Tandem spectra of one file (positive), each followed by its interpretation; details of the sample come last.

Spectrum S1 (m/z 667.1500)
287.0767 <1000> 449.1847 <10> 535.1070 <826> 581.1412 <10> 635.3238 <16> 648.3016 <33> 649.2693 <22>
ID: Formula C29H30O18 ([M+H]+), rings plus double bonds: 15. No structure assigned. Retention 46.3 min. Collision energy 35.
Peak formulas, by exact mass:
535.1070 C24H23O14+
287.0767 C12H15O8+

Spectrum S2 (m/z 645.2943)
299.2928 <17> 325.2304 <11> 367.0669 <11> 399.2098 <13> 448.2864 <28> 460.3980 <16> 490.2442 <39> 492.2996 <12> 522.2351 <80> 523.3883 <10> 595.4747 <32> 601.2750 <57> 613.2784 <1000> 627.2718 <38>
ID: Ion C33H38FN8O5+; neutral C33H37FN8O5, RDBE 19; structure open. Retention 60.6 min. Collision energy 35.

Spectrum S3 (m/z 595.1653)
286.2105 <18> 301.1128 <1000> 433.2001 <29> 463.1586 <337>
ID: The ion is C27H31O15+. (p = 0.99). Retention 46.3 min. Collision energy 35.
Peak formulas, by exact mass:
463.1586 C23H27O10+
301.1128 C10H21O10+

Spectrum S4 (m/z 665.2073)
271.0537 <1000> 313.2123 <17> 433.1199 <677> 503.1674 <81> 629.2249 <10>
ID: The ion is C31H37O16+. (p = 0.90). Retention 49.6 min. Collision energy 35.
Peak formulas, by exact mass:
433.1199 C14H25O15+

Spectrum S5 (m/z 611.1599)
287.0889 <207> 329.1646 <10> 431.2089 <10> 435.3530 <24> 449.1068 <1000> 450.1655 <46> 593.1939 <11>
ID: The ion is C27H31O16+. (p = 0.94). Retention 36.1 min. Collision energy 35.
Peak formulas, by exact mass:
449.1068 C21H21O11+

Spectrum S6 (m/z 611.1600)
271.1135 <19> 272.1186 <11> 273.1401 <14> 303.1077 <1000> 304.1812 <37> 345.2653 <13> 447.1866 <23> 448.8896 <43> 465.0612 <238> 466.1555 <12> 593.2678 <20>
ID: The ion is C27H31O16+. (p = 0.91). Retention 42.3 min. Collision energy 35.
Peak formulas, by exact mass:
303.1077 C13H19O8+

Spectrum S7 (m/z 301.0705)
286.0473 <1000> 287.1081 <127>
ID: The ion is C16H13O6+. (p = 1.00). Retention 46.2 min. Collision energy 35.
Peak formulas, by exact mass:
286.0473 C15H10O6+•

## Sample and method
Listed for the study as a whole: Petroselinum crispum, blank sample
Mass spectrometer: LTQ-FT (Thermo Fisher Scientific)
Sample: cultivar: Paramount; tissue: shoot; treatment: cultivation shelf grown, 34S labeled; organism: Petroselinum crispum
Dataset: LC-MS analysis of parsley
